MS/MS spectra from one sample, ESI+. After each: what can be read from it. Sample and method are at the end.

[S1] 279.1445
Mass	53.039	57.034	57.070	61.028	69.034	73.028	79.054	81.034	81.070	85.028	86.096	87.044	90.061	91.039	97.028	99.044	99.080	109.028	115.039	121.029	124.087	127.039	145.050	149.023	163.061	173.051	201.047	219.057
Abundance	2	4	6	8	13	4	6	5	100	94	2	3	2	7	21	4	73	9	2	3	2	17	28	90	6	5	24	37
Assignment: Ion C12H23O7+, likely [M+H]+ of C12H22O7; structure open. Likely class: Organooxygen compounds. Confidence 0.99. tR 3.3 min.
Peak assignments: 163.061 C6H11O5+ | 149.023 C8H5O3+ | 145.050 C6H9O4+ | 127.039 C6H7O3+ | 109.028 C6H5O2+ | 99.080 C6H11O+ | 97.028 C5H5O2+ | 91.039 C3H7O3+ | 85.028 C4H5O2+ | 81.070 C6H9+ | 81.034 C5H5O+ | 79.054 C6H7+ | 73.028 C3H5O2+ | 69.034 C4H5O+ | 61.028 C2H5O2+ | 57.070 C4H9+ | 57.034 C3H5O+
Possible structures for C12H22O7 [M+H]+ (probability): OCC1OC(OC2CCC(O)CC2)C(O)C(O)C1O 14% | OCC1OC(OC2CCCCC2O)C(O)C(O)C1O (in silico) 9% | something else 77%

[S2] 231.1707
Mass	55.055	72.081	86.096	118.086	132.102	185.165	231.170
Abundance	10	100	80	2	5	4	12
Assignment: Putatively ValylIsoleucine (C11H22N2O3, [M+H]+): CCC(C)C(NC(=O)C(N)C(C)C)C(=O)O Isomers are not excluded. Belongs to Carboxylic acids and derivatives. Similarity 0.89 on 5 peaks. tR 3.3 min.
Peak assignments: 231.170 precursor | 185.165 C10H21N2O+ (CH2O2 lost) | 132.102 C6H14NO2+ (C5H9NO lost) | 86.096 C5H12N+ | 72.081 C4H10N+ | 55.055 C4H7+

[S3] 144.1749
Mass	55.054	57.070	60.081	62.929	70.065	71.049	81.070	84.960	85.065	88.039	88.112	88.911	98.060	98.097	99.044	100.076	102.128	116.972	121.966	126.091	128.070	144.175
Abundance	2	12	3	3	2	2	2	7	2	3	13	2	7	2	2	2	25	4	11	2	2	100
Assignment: Ion C9H22N+, likely [M+H]+ of C9H21N; structure open. Likely class: Organonitrogen compounds. Confidence 0.97. tR 3.3 min.
Peak assignments: 144.175 precursor | 102.128 C6H16N+ (C3H6 lost) | 88.112 C5H14N+ (C4H8 lost) | 60.081 C3H10N+ (C6H12 lost) | 57.070 C4H9+ (C5H13N lost) | 55.054 C4H7+ (C5H15N lost)
Possible structures for C9H21N [M+H]+ (probability): Tripropylamine, CCCN(CCC)CCC 47% | N-butyl-N-methylbutan-1-amine, CCCCN(C)CCCC 5% | something else 48%

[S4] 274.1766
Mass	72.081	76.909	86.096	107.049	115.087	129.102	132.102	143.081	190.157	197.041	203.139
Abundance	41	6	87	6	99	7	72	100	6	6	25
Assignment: Ion C12H24N3O4+, likely [M+H]+ of C12H23N3O4; structure open. Confidence 1.00. tR 3.4 min.
Peak assignments: 203.139 C9H19N2O3+ (C3H5NO lost) | 143.081 C6H11N2O2+ | 132.102 C6H14NO2+ | 129.102 C6H13N2O+ | 115.087 C5H11N2O+ | 107.049 C7H7O+ | 86.096 C5H12N+ | 72.081 C4H10N+
Possible structures for C12H23N3O4 [M+H]+ (probability): Ala-Ala-Leu, CC(C)CC(NC(=O)C(C)NC(=O)C(C)N)C(=O)O 19% | Ala-Ala-Ile, CCC(C)C(NC(=O)C(C)NC(=O)C(C)N)C(=O)O 14% | something else 67%

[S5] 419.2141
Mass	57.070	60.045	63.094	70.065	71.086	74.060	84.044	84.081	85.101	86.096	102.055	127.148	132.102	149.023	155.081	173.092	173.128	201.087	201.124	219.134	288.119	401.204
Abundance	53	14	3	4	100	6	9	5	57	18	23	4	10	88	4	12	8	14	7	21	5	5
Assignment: Ion C17H31N4O8+, likely [M+H]+ of C17H30N4O8; structure open. Likely class: Polypeptides. Confidence 0.97. tR 3.4 min.
Peak assignments: 401.204 C17H29N4O7+ (H2O lost) | 288.119 C11H18N3O6+ | 219.134 C9H19N2O4+ | 201.124 C9H17N2O3+ | 201.087 C8H13N2O4+ | 173.128 C8H17N2O2+ | 173.092 C7H13N2O3+ | 149.023 C8H5O3+ | 132.102 C6H14NO2+ | 127.148 C9H19+ | 102.055 C4H8NO2+ | 86.096 C5H12N+ | 85.101 C6H13+ | 84.081 C5H10N+ | 84.044 C4H6NO+ | 74.060 C3H8NO+ | 71.086 C5H11+ | 70.065 C4H8N+ | 60.045 C2H6NO+ | 57.070 C4H9+
Possible structures for C17H30N4O8 [M+H]+ (probability): CCC(C)C(NC(=O)C(CO)NC(=O)C(CCC(=O)O)NC(=O)C(C)N)C(=O)O (in silico) 9% | CC(C)CC(NC(=O)C(CO)NC(=O)C(CCC(=O)O)NC(=O)C(C)N)C(=O)O (in silico) 4% | something else 87%

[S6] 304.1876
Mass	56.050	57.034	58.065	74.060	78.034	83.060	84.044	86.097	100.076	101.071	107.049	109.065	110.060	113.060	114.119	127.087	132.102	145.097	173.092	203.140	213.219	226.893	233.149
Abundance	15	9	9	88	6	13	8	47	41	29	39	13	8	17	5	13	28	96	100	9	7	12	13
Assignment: Ion C13H26N3O5+, likely [M+H]+ of C13H25N3O5; structure open. Confidence 0.94. tR 3.4 min.
Peak assignments: 233.149 C10H21N2O4+ (C3H5NO lost) | 203.140 C9H19N2O3+ | 173.092 C7H13N2O3+ | 145.097 C6H13N2O2+ | 132.102 C6H14NO2+ | 127.087 C6H11N2O+ | 113.060 C6H9O2+ | 110.060 C6H8NO+ | 109.065 C7H9O+ | 107.049 C7H7O+ | 101.071 C4H9N2O+ | 100.076 C5H10NO+ | 86.097 C5H12N+ | 84.044 C4H6NO+ | 83.060 C4H7N2+ | 78.034 C5H4N+ | 74.060 C3H8NO+ | 58.065 C3H8N+ | 57.034 C3H5O+ | 56.050 C3H6N+

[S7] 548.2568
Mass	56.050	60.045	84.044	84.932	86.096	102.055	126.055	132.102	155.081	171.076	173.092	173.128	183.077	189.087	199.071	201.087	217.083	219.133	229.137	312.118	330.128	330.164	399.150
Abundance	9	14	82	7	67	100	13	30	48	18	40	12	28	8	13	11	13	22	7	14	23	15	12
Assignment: Ion C22H38N5O11+, likely [M+H]+ of C22H37N5O11; structure open. Likely class: Polypeptides. Confidence 0.98. tR 3.4 min.
Peak assignments: 399.150 C16H23N4O8+ | 330.128 C13H20N3O7+ | 312.118 C13H18N3O6+ | 219.133 C9H19N2O4+ | 217.083 C8H13N2O5+ | 201.087 C8H13N2O4+ | 199.071 C8H11N2O4+ | 189.087 C7H13N2O4+ | 183.077 C8H11N2O3+ | 173.128 C8H17N2O2+ | 173.092 C7H13N2O3+ | 171.076 C7H11N2O3+ | 155.081 C7H11N2O2+ | 132.102 C6H14NO2+ | 126.055 C6H8NO2+ | 102.055 C4H8NO2+ | 86.096 C5H12N+ | 84.044 C4H6NO+ | 60.045 C2H6NO+ | 56.050 C3H6N+
Possible structures for C22H37N5O11 [M+H]+ (probability): CC(C)CC(NC(=O)C(CO)NC(=O)C(CCC(=O)O)NC(=O)C(C)NC(=O)C(N)CCC(=O)O)C(=O)O (in silico) 15% | something else 85%

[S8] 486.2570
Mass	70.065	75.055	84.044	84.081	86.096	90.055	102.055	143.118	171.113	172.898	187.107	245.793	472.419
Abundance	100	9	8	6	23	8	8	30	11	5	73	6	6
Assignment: Ion C21H36N5O8+, likely [M+H]+ of C21H35N5O8; structure open. Confidence 0.97. tR 3.4 min.
Peak assignments: 187.107 C8H15N2O3+ | 171.113 C8H15N2O2+ | 143.118 C7H15N2O+ | 102.055 C4H8NO2+ | 90.055 C3H8NO2+ | 86.096 C5H12N+ | 84.081 C5H10N+ | 84.044 C4H6NO+ | 75.055 C2H7N2O+ | 70.065 C4H8N+

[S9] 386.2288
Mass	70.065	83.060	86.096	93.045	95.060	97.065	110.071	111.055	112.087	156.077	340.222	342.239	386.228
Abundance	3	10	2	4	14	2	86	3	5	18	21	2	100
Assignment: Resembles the [M+H]+ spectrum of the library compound (CCCCCC(C)NC(Cc1cnc[nH]1)C(=O)O, m/z 254.1863); the precursor differs by +C5H8O4. Likely C18H31N3O6, observed as [M+H]+. The link is tentative. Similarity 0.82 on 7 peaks. tR 3.5 min.
Peak assignments: 386.228 precursor | 342.239 C17H32N3O4+ (CO2 lost) | 340.222 C17H30N3O4+ (CH2O2 lost) | 156.077 C6H10N3O2+ | 112.087 C5H10N3+ | 110.071 C5H8N3+ | 95.060 C5H7N2+ | 93.045 C5H5N2+ | 83.060 C4H7N2+

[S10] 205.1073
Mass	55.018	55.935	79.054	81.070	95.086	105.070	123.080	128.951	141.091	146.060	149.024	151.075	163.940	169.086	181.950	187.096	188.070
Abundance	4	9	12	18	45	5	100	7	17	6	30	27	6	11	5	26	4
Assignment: Ion C9H17O5+, likely [M+H]+ of C9H16O5; structure open. Confidence 1.00. tR 3.5 min.
Peak assignments: 187.096 C9H15O4+ (H2O lost) | 169.086 C9H13O3+ (2 H2O lost) | 151.075 C9H11O2+ (3 H2O lost) | 141.091 C8H13O2+ (CH2O2 + H2O lost) | 123.080 C8H11O+ (CH6O4 lost) | 105.070 C8H9+ | 95.086 C7H11+ | 81.070 C6H9+ | 79.054 C6H7+
Possible structures for C9H16O5 [M+H]+ (probability): 4-hydroxynonanedioic acid, O=C(O)CCCCC(O)CCC(=O)O 15% | 3-hydroxynonanedioic acid, O=C(O)CCCCCC(O)CC(=O)O (in silico) 8% | 2-hydroxynonanedioic acid, O=C(O)CCCCCCC(O)C(=O)O 7% | something else 70%

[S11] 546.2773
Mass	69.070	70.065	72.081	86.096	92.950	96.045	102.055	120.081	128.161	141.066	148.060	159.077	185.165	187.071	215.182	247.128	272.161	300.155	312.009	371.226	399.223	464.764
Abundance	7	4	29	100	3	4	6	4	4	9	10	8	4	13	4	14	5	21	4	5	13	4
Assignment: Ion C23H40N5O10+, likely [M+H]+ of C23H39N5O10; structure open. Likely class: Carboxylic acids and derivatives. Confidence 0.96. tR 3.5 min.
Peak assignments: 300.155 C13H22N3O5+ | 272.161 C12H22N3O4+ | 247.128 C10H19N2O5+ | 187.071 C7H11N2O4+ | 185.165 C10H21N2O+ | 159.077 C6H11N2O3+ | 148.060 C5H10NO4+ | 141.066 C6H9N2O2+ | 120.081 C8H10N+ | 102.055 C4H8NO2+ | 96.045 C5H6NO+ | 86.096 C5H12N+ | 72.081 C4H10N+ | 69.070 C5H9+
Possible structures for C23H39N5O10 [M+H]+ (probability): CCC(C)C(NC(=O)C(CCC(=O)O)NC(=O)CN)C(=O)NC(C(=O)NC(CCC(=O)O)C(=O)O)C(C)C (in silico) 13% | something else 87%

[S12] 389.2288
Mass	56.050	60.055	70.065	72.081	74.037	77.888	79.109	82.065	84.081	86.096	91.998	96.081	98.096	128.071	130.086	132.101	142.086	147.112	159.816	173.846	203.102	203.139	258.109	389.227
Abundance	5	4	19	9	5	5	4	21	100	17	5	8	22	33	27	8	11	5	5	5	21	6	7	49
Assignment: Ion C18H33N2O7+, likely [M+H]+ of C18H32N2O7; structure open. Likely class: Carboxylic acids and derivatives. Confidence 0.92. tR 3.5 min.
Peak assignments: 389.227 precursor | 203.139 C9H19N2O3+ | 203.102 C8H15N2O4+ | 147.112 C6H15N2O2+ | 142.086 C7H12NO2+ | 132.101 C6H14NO2+ | 130.086 C6H12NO2+ | 128.071 C6H10NO2+ | 98.096 C6H12N+ | 96.081 C6H10N+ | 91.998 CH2NO4+ | 86.096 C5H12N+ | 84.081 C5H10N+ | 82.065 C5H8N+ | 72.081 C4H10N+ | 70.065 C4H8N+ | 56.050 C3H6N+

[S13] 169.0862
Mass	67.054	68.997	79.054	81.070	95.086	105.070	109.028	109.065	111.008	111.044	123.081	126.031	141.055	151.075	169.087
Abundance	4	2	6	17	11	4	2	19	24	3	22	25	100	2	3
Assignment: Ion formula C9H13O3+; adduct and structure open. Possibly formed in the source. Confidence 1.00. tR 3.5 min.
Peak assignments: 169.087 precursor | 141.055 C7H9O3+ (C2H4 lost) | 126.031 C6H6O3+• | 123.081 C8H11O+ (CH2O2 lost) | 111.008 C5H3O3+ (C4H10 lost) | 109.065 C7H9O+ (C2H4O2 lost) | 95.086 C7H11+ (C2H2O3 lost) | 81.070 C6H9+ (C3H4O3 lost) | 79.054 C6H7+ (C3H6O3 lost)

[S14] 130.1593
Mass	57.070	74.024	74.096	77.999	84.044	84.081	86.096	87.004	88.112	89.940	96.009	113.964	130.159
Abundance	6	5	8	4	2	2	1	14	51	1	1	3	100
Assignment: Ion formula C8H20N+; adduct and structure open. Likely class: Organonitrogen compounds. Confidence 1.00. tR 3.5 min.
Peak assignments: 130.159 precursor | 88.112 C5H14N+ (C3H6 lost) | 74.096 C4H12N+ (C4H8 lost) | 57.070 C4H9+ (C4H11N lost)

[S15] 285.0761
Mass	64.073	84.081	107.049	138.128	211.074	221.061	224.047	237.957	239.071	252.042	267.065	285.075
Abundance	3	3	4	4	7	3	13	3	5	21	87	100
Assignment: Ion C16H13O5+, likely [M+H]+ of C16H12O5; structure open. Confidence 0.89. tR 3.5 min.
Peak assignments: 285.075 precursor | 267.065 C16H11O4+ (H2O lost) | 252.042 C15H8O4+• | 239.071 C15H11O3+ (CH2O2 lost) | 224.047 C14H8O3+• | 211.074 C14H11O2+ (C2H2O3 lost) | 107.049 C7H7O+

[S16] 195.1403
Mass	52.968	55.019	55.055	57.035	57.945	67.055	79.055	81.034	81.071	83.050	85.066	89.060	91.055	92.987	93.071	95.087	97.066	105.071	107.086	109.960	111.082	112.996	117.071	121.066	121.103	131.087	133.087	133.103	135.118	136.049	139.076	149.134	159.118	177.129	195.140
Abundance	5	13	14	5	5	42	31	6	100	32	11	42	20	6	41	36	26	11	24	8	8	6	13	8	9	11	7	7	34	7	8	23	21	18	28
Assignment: Ion formula C12H19O2+; adduct and structure open. Confidence 0.92. tR 4.1 min.
Peak assignments: 195.140 precursor | 139.076 C8H11O2+ (C4H8 lost) | 107.086 C8H11+ (C4H8O2 lost) | 97.066 C6H9O+ (C6H10O lost) | 93.071 C7H9+ | 91.055 C7H7+ | 85.066 C5H9O+ | 83.050 C5H7O+ | 81.071 C6H9+ | 81.034 C5H5O+ | 79.055 C6H7+ | 67.055 C5H7+ | 55.055 C4H7+ | 55.019 C3H3O+

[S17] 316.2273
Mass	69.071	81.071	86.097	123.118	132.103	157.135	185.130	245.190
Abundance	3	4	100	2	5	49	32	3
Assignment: Unknown. tR 4.2 min.

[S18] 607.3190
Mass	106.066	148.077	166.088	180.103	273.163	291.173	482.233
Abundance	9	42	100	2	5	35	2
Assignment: No confident match or formula. tR 5.6 min.

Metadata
Organism: Mus musculus
Instrument: Q Exactive
Study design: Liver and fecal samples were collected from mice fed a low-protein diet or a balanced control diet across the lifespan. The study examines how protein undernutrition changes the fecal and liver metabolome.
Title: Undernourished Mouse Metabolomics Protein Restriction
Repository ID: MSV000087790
